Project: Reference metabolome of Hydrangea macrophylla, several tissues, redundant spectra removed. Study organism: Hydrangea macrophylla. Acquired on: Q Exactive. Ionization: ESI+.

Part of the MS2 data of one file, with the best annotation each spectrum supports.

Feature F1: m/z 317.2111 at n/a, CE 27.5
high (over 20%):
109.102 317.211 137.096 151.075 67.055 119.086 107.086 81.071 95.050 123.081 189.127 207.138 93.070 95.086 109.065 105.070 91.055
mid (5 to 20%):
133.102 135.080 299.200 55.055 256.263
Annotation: Ion C20H29O3+, likely [M+H]+ of C20H28O3; structure open. Confidence 0.78.
Peak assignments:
317.211: C20H29O3+ (precursor)
207.138: C13H19O2+
189.127: C13H17O+
151.075: C9H11O2+
137.096: C9H13O+
135.080: C9H11O+
133.102: C10H13+
123.081: C8H11O+
119.086: C9H11+
109.102: C8H13+
109.065: C7H9O+
107.086: C8H11+
105.070: C8H9+
95.086: C7H11+
95.050: C6H7O+
93.070: C7H9+
91.055: C7H7+
81.071: C6H9+
67.055: C5H7+
55.055: C4H7+
Ranked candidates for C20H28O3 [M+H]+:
hydroxyretinoate, CC(C=CC1=C(C)C(O)CCC1(C)C)=CC=CC(C)=CC(=O)O: 0.18
CC(C=CC1=C(C)C(=O)C(O)CC1(C)C)=CC=CC(C)=CCO: 0.07
CC(C=CC=C(C)C=CC(=O)C1(C)CC(O)CC1(C)C)=CC=O: 0.05
CC(C=CC=C(C)C=CC12OC1(C)CC(O)CC2(C)C)=CC=O (in silico): 0.03
not listed: 0.67

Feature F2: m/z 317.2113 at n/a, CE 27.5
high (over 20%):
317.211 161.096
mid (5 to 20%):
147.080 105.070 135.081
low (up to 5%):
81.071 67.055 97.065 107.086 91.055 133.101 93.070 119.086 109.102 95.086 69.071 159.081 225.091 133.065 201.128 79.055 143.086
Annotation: Ion C20H29O3+, likely [M+H]+ of C20H28O3; structure open. Confidence 0.85.
Peak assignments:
317.211: C20H29O3+ (precursor)
201.128: C14H17O+
161.096: C11H13O+
159.081: C11H11O+
147.080: C10H11O+
143.086: C11H11+
135.081: C9H11O+
133.101: C10H13+
133.065: C9H9O+
119.086: C9H11+
109.102: C8H13+
107.086: C8H11+
105.070: C8H9+
97.065: C6H9O+
95.086: C7H11+
93.070: C7H9+
91.055: C7H7+
81.071: C6H9+
79.055: C6H7+
69.071: C5H9+
67.055: C5H7+
Ranked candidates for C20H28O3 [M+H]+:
Petasin, C=C(C)C1CC2(C)C(=CC1=O)CCC(OC(=O)C(C)=CC)C2C: 0.40
CC(C)c1ccc2c(c1)C(O)CC1C(C)(C(=O)O)CCCC21C: 0.07
not listed: 0.53

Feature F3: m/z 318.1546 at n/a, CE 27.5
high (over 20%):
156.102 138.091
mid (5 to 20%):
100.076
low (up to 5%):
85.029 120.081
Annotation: Composition C14H24NO7+; not identified further. Confidence 1.00.
Peak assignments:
156.102: C8H14NO2+
138.091: C8H12NO+
100.076: C5H10NO+
85.029: C4H5O2+

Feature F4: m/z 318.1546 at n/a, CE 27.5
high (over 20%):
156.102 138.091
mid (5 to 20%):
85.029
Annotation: Composition C14H24NO7+; not identified further. Confidence 1.00.
Peak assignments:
156.102: C8H14NO2+
138.091: C8H12NO+
85.029: C4H5O2+

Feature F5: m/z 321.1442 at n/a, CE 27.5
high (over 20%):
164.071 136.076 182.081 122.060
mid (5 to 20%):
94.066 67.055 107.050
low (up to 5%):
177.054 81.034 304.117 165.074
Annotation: Composition C16H21N2O5+; not identified further. Confidence 0.98.
Peak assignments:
182.081: C9H12NO3+
177.054: C10H9O3+
164.071: C9H10NO2+
136.076: C8H10NO+
122.060: C7H8NO+
107.050: C7H7O+
94.066: C6H8N+
81.034: C5H5O+
67.055: C5H7+

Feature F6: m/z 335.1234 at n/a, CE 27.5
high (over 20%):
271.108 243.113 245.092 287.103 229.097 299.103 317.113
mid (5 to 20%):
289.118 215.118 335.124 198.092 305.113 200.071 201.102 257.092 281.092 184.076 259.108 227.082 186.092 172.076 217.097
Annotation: Ion C16H19N2O6+, likely [M+H]+ of C16H18N2O6; structure open. Confidence 0.83.
Peak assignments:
335.124: C16H19N2O6+ (precursor)
317.113: C16H17N2O5+ (loss of H2O)
299.103: C16H15N2O4+ (loss of 2 H2O)
289.118: C15H17N2O4+ (loss of CH2O2)
287.103: C15H15N2O4+ (loss of CH4O2)
281.092: C16H13N2O3+ (loss of 3 H2O)
271.108: C15H15N2O3+ (loss of CH2O2 + H2O)
259.108: C14H15N2O3+ (loss of C2H4O3)
257.092: C14H13N2O3+ (loss of C2H6O3)
245.092: C13H13N2O3+ (loss of C3H6O3)
243.113: C14H15N2O2+ (loss of C2H4O4)
229.097: C13H13N2O2+
227.082: C13H11N2O2+
217.097: C12H13N2O2+
215.118: C13H15N2O+
201.102: C12H13N2O+
200.071: C12H10NO2+
198.092: C13H12NO+
186.092: C12H12NO+
184.076: C12H10NO+
172.076: C11H10NO+

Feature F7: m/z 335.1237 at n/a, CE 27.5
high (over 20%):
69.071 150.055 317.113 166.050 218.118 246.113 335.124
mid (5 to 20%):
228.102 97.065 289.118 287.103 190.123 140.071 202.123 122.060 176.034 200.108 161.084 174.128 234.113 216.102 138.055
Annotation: Composition C16H19N2O6+; not identified further. Confidence 0.95.
Peak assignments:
335.124: C16H19N2O6+ (precursor)
317.113: C16H17N2O5+ (loss of H2O)
289.118: C15H17N2O4+ (loss of CH2O2)
287.103: C15H15N2O4+ (loss of CH4O2)
246.113: C14H16NO3+ (loss of C2H3NO3)
234.113: C13H16NO3+
228.102: C14H14NO2+
218.118: C13H16NO2+
216.102: C13H14NO2+
202.123: C13H16NO+
200.108: C13H14NO+
190.123: C12H16NO+
176.034: C9H6NO3+
174.128: C12H16N+
166.050: C8H8NO3+
150.055: C8H8NO2+
140.071: C7H10NO2+
138.055: C7H8NO2+
122.060: C7H8NO+
97.065: C6H9O+
69.071: C5H9+

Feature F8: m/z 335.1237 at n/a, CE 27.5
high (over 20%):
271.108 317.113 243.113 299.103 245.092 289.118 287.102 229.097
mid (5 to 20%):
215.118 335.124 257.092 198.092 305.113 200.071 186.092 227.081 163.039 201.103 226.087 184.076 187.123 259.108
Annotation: Ion C16H19N2O6+, likely [M+H]+ of C16H18N2O6; structure open. Confidence 0.83.
Peak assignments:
335.124: C16H19N2O6+ (precursor)
317.113: C16H17N2O5+ (loss of H2O)
299.103: C16H15N2O4+ (loss of 2 H2O)
287.102: C15H15N2O4+ (loss of CH4O2)
271.108: C15H15N2O3+ (loss of CH2O2 + H2O)
259.108: C14H15N2O3+ (loss of C2H4O3)
257.092: C14H13N2O3+ (loss of C2H6O3)
245.092: C13H13N2O3+ (loss of C3H6O3)
243.113: C14H15N2O2+ (loss of C2H4O4)
229.097: C13H13N2O2+
227.081: C13H11N2O2+
226.087: C14H12NO2+
215.118: C13H15N2O+
201.103: C12H13N2O+
200.071: C12H10NO2+
198.092: C13H12NO+
187.123: C12H15N2+
186.092: C12H12NO+
184.076: C12H10NO+
163.039: C9H7O3+

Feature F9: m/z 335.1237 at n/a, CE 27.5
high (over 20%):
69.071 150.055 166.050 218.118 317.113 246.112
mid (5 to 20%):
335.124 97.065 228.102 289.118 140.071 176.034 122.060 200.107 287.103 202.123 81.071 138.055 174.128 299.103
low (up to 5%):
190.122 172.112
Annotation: Composition C16H19N2O6+; not identified further. Confidence 0.95.
Peak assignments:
335.124: C16H19N2O6+ (precursor)
317.113: C16H17N2O5+ (loss of H2O)
299.103: C16H15N2O4+ (loss of 2 H2O)
289.118: C15H17N2O4+ (loss of CH2O2)
287.103: C15H15N2O4+ (loss of CH4O2)
246.112: C14H16NO3+ (loss of C2H3NO3)
228.102: C14H14NO2+
218.118: C13H16NO2+
202.123: C13H16NO+
200.107: C13H14NO+
190.122: C12H16NO+
176.034: C9H6NO3+
174.128: C12H16N+
172.112: C12H14N+
166.050: C8H8NO3+
150.055: C8H8NO2+
140.071: C7H10NO2+
138.055: C7H8NO2+
122.060: C7H8NO+
97.065: C6H9O+
81.071: C6H9+
69.071: C5H9+

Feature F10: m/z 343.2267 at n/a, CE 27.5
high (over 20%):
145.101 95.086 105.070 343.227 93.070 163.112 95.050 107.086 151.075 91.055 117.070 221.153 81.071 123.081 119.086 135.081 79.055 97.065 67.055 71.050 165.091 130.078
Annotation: Composition C22H31O3+; not identified further. Confidence 1.00.
Peak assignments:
343.227: C22H31O3+ (precursor)
221.153: C14H21O2+
165.091: C10H13O2+
163.112: C11H15O+
151.075: C9H11O2+
145.101: C11H13+
135.081: C9H11O+
130.078: C10H10+•
123.081: C8H11O+
119.086: C9H11+
117.070: C9H9+
107.086: C8H11+
105.070: C8H9+
97.065: C6H9O+
95.086: C7H11+
95.050: C6H7O+
93.070: C7H9+
91.055: C7H7+
81.071: C6H9+
79.055: C6H7+
71.050: C4H7O+
67.055: C5H7+

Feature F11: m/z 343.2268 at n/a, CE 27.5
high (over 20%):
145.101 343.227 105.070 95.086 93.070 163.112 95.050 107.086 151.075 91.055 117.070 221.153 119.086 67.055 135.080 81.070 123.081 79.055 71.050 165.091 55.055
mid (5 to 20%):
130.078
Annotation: Composition C22H31O3+; not identified further. Confidence 1.00.
Peak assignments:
343.227: C22H31O3+ (precursor)
221.153: C14H21O2+
165.091: C10H13O2+
163.112: C11H15O+
151.075: C9H11O2+
145.101: C11H13+
135.080: C9H11O+
130.078: C10H10+•
123.081: C8H11O+
119.086: C9H11+
117.070: C9H9+
107.086: C8H11+
105.070: C8H9+
95.086: C7H11+
95.050: C6H7O+
93.070: C7H9+
91.055: C7H7+
81.070: C6H9+
79.055: C6H7+
71.050: C4H7O+
67.055: C5H7+
55.055: C4H7+

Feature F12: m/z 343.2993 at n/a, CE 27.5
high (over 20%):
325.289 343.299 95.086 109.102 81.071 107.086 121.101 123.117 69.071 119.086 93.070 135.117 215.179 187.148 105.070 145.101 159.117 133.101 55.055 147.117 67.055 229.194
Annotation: Composition C24H39O+; not identified further. Class: Steroids and steroid derivatives. Confidence 1.00.
Peak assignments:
343.299: C24H39O+ (precursor)
325.289: C24H37+ (loss of H2O)
215.179: C16H23+
187.148: C14H19+
159.117: C12H15+
147.117: C11H15+
145.101: C11H13+
135.117: C10H15+
133.101: C10H13+
123.117: C9H15+
121.101: C9H13+
119.086: C9H11+
109.102: C8H13+
107.086: C8H11+
105.070: C8H9+
95.086: C7H11+
93.070: C7H9+
81.071: C6H9+
69.071: C5H9+
67.055: C5H7+
55.055: C4H7+

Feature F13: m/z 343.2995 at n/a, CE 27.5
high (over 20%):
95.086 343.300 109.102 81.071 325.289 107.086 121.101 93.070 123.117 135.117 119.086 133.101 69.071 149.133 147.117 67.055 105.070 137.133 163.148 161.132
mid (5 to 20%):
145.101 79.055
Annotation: Composition C24H39O+; not identified further. Class: Steroids and steroid derivatives. Confidence 1.00.
Peak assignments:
343.300: C24H39O+ (precursor)
325.289: C24H37+ (loss of H2O)
163.148: C12H19+
161.132: C12H17+
149.133: C11H17+
147.117: C11H15+
145.101: C11H13+
137.133: C10H17+
135.117: C10H15+
133.101: C10H13+
123.117: C9H15+
121.101: C9H13+
119.086: C9H11+
109.102: C8H13+
107.086: C8H11+
105.070: C8H9+
95.086: C7H11+
93.070: C7H9+
81.071: C6H9+
79.055: C6H7+
69.071: C5H9+
67.055: C5H7+

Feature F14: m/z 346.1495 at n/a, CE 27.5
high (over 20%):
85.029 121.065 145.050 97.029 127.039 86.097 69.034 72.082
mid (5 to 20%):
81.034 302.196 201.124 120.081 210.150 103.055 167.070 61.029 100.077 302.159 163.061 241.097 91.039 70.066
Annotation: Composition C15H24NO8+; not identified further. Confidence 1.00.
Peak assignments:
210.150: C12H20NO2+
167.070: C9H11O3+
163.061: C6H11O5+
145.050: C6H9O4+
127.039: C6H7O3+
121.065: C8H9O+
103.055: C8H7+
97.029: C5H5O2+
91.039: C3H7O3+
85.029: C4H5O2+
81.034: C5H5O+
69.034: C4H5O+
61.029: C2H5O2+

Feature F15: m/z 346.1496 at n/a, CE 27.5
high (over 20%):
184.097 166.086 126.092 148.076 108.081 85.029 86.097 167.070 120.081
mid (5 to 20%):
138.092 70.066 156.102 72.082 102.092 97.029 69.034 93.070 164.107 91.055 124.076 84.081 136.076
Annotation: Composition C15H24NO8+; not identified further. Confidence 1.00.
Peak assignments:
184.097: C9H14NO3+
167.070: C9H11O3+
166.086: C9H12NO2+
164.107: C10H14NO+
156.102: C8H14NO2+
148.076: C9H10NO+
138.092: C8H12NO+
136.076: C8H10NO+
126.092: C7H12NO+
124.076: C7H10NO+
120.081: C8H10N+
108.081: C7H10N+
102.092: C5H12NO+
97.029: C5H5O2+
93.070: C7H9+
91.055: C7H7+
86.097: C5H12N+
85.029: C4H5O2+
84.081: C5H10N+
72.082: C4H10N+
70.066: C4H8N+
69.034: C4H5O+

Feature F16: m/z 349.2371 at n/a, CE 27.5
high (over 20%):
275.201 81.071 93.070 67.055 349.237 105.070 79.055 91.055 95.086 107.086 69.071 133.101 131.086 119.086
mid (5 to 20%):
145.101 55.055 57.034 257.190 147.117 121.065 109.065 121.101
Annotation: Composition C21H33O4+; not identified further. Confidence 1.00.
Peak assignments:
349.237: C21H33O4+ (precursor)
275.201: C18H27O2+ (loss of C3H6O2)
257.190: C18H25O+ (loss of C3H8O3)
147.117: C11H15+
145.101: C11H13+
133.101: C10H13+
131.086: C10H11+
121.101: C9H13+
121.065: C8H9O+
119.086: C9H11+
109.065: C7H9O+
107.086: C8H11+
105.070: C8H9+
95.086: C7H11+
93.070: C7H9+
91.055: C7H7+
81.071: C6H9+
79.055: C6H7+
69.071: C5H9+
67.055: C5H7+
57.034: C3H5O+
55.055: C4H7+
Ranked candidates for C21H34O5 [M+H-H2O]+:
CCC=CCC1C(=O)C=CC1CCCCCCCC(=O)OCC(O)CO: 0.38
not listed: 0.62

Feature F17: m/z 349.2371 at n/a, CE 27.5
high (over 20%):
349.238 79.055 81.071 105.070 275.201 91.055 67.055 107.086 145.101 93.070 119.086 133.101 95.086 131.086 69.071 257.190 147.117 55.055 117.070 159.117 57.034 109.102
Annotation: Composition C21H33O4+; not identified further. Confidence 1.00.
Peak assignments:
349.238: C21H33O4+ (precursor)
275.201: C18H27O2+ (loss of C3H6O2)
257.190: C18H25O+ (loss of C3H8O3)
159.117: C12H15+
147.117: C11H15+
145.101: C11H13+
133.101: C10H13+
131.086: C10H11+
119.086: C9H11+
117.070: C9H9+
109.102: C8H13+
107.086: C8H11+
105.070: C8H9+
95.086: C7H11+
93.070: C7H9+
91.055: C7H7+
81.071: C6H9+
79.055: C6H7+
69.071: C5H9+
67.055: C5H7+
57.034: C3H5O+
55.055: C4H7+
Ranked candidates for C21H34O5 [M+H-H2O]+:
CCC=CCC1C(=O)C=CC1CCCCCCCC(=O)OCC(O)CO: 0.38
not listed: 0.62

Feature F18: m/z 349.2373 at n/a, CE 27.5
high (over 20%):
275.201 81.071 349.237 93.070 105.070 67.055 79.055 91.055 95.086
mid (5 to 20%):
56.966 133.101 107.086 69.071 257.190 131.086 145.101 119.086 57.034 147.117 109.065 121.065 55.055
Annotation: Composition C21H33O4+; not identified further. Confidence 1.00.
Peak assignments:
349.237: C21H33O4+ (precursor)
275.201: C18H27O2+ (loss of C3H6O2)
257.190: C18H25O+ (loss of C3H8O3)
147.117: C11H15+
145.101: C11H13+
133.101: C10H13+
131.086: C10H11+
121.065: C8H9O+
119.086: C9H11+
109.065: C7H9O+
107.086: C8H11+
105.070: C8H9+
95.086: C7H11+
93.070: C7H9+
91.055: C7H7+
81.071: C6H9+
79.055: C6H7+
69.071: C5H9+
67.055: C5H7+
57.034: C3H5O+
55.055: C4H7+
Ranked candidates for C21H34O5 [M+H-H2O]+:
CCC=CCC1C(=O)C=CC1CCCCCCCC(=O)OCC(O)CO: 0.38
not listed: 0.62

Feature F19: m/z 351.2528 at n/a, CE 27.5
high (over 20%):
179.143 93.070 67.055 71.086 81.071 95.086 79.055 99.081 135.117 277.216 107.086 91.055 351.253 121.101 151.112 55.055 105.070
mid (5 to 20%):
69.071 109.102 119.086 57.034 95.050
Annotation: Composition C21H35O4+; not identified further. Confidence 1.00.
Peak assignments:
351.253: C21H35O4+ (precursor)
277.216: C18H29O2+ (loss of C3H6O2)
179.143: C12H19O+
151.112: C10H15O+
135.117: C10H15+
121.101: C9H13+
119.086: C9H11+
109.102: C8H13+
107.086: C8H11+
105.070: C8H9+
99.081: C6H11O+
95.086: C7H11+
95.050: C6H7O+
93.070: C7H9+
91.055: C7H7+
81.071: C6H9+
79.055: C6H7+
71.086: C5H11+
69.071: C5H9+
67.055: C5H7+
57.034: C3H5O+
55.055: C4H7+

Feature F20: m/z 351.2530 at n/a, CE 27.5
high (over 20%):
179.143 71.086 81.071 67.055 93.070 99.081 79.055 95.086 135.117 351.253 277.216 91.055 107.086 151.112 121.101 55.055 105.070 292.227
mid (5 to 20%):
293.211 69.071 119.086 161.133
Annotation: Composition C21H35O4+; not identified further. Confidence 1.00.
Peak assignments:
351.253: C21H35O4+ (precursor)
293.211: C18H29O3+ (loss of C3H6O)
277.216: C18H29O2+ (loss of C3H6O2)
179.143: C12H19O+
161.133: C12H17+
151.112: C10H15O+
135.117: C10H15+
121.101: C9H13+
119.086: C9H11+
107.086: C8H11+
105.070: C8H9+
99.081: C6H11O+
95.086: C7H11+
93.070: C7H9+
91.055: C7H7+
81.071: C6H9+
79.055: C6H7+
71.086: C5H11+
69.071: C5H9+
67.055: C5H7+
55.055: C4H7+

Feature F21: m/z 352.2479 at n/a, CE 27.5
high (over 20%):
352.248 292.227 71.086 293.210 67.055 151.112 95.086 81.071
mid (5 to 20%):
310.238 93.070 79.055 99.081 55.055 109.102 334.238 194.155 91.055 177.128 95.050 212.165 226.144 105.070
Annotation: Composition C20H34NO4+; not identified further. Confidence 0.99.
Peak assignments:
352.248: C20H34NO4+ (precursor)
334.238: C20H32NO3+ (loss of H2O)
310.238: C18H32NO3+ (loss of C2H2O)
292.227: C18H30NO2+ (loss of C2H4O2)
226.144: C12H20NO3+
212.165: C12H22NO2+
194.155: C12H20NO+
177.128: C12H17O+
151.112: C10H15O+
109.102: C8H13+
105.070: C8H9+
99.081: C6H11O+
95.086: C7H11+
95.050: C6H7O+
93.070: C7H9+
91.055: C7H7+
81.071: C6H9+
79.055: C6H7+
71.086: C5H11+
67.055: C5H7+
55.055: C4H7+

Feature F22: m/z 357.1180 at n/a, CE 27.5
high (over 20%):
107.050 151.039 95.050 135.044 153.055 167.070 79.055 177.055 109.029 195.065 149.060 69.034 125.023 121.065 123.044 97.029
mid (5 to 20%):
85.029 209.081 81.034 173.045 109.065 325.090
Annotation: Ion C16H21O9+, likely [M+H]+ of C16H20O9; structure open. Confidence 0.76.
Peak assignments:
209.081: C11H13O4+
195.065: C10H11O4+
177.055: C10H9O3+
173.045: C7H9O5+
167.070: C9H11O3+
153.055: C8H9O3+
151.039: C8H7O3+
149.060: C9H9O2+
135.044: C8H7O2+
125.023: C6H5O3+
123.044: C7H7O2+
121.065: C8H9O+
109.065: C7H9O+
109.029: C6H5O2+
107.050: C7H7O+
97.029: C5H5O2+
95.050: C6H7O+
85.029: C4H5O2+
81.034: C5H5O+
79.055: C6H7+
69.034: C4H5O+

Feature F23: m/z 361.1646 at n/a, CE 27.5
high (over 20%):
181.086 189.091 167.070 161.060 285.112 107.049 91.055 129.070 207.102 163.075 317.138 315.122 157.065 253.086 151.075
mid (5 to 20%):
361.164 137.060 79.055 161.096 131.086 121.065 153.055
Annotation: Composition C20H25O6+; not identified further. Confidence 1.00.
Peak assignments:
361.164: C20H25O6+ (precursor)
207.102: C12H15O3+
189.091: C12H13O2+
181.086: C10H13O3+
167.070: C9H11O3+
163.075: C10H11O2+
161.096: C11H13O+
161.060: C10H9O2+
157.065: C11H9O+
153.055: C8H9O3+
151.075: C9H11O2+
137.060: C8H9O2+
131.086: C10H11+
129.070: C10H9+
121.065: C8H9O+
107.049: C7H7O+
91.055: C7H7+
79.055: C6H7+

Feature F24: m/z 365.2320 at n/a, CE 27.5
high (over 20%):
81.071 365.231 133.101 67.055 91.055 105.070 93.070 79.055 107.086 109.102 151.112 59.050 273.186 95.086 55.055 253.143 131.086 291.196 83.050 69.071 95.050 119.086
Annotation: Composition C21H33O5+; not identified further. Confidence 1.00.
Peak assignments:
365.231: C21H33O5+ (precursor)
291.196: C18H27O3+ (loss of C3H6O2)
273.186: C18H25O2+ (loss of C3H8O3)
253.143: C14H21O4+
151.112: C10H15O+
133.101: C10H13+
131.086: C10H11+
119.086: C9H11+
109.102: C8H13+
107.086: C8H11+
105.070: C8H9+
95.086: C7H11+
95.050: C6H7O+
93.070: C7H9+
91.055: C7H7+
83.050: C5H7O+
81.071: C6H9+
79.055: C6H7+
69.071: C5H9+
67.055: C5H7+
59.050: C3H7O+
55.055: C4H7+

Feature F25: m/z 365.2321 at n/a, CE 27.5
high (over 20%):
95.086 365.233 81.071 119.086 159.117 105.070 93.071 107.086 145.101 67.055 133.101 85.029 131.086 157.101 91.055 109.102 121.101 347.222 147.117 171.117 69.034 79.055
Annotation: Composition C21H33O5+; not identified further. Confidence 1.00.
Peak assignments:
365.233: C21H33O5+ (precursor)
347.222: C21H31O4+ (loss of H2O)
171.117: C13H15+
159.117: C12H15+
157.101: C12H13+
147.117: C11H15+
145.101: C11H13+
133.101: C10H13+
131.086: C10H11+
121.101: C9H13+
119.086: C9H11+
109.102: C8H13+
107.086: C8H11+
105.070: C8H9+
95.086: C7H11+
93.071: C7H9+
91.055: C7H7+
85.029: C4H5O2+
81.071: C6H9+
79.055: C6H7+
69.034: C4H5O+
67.055: C5H7+
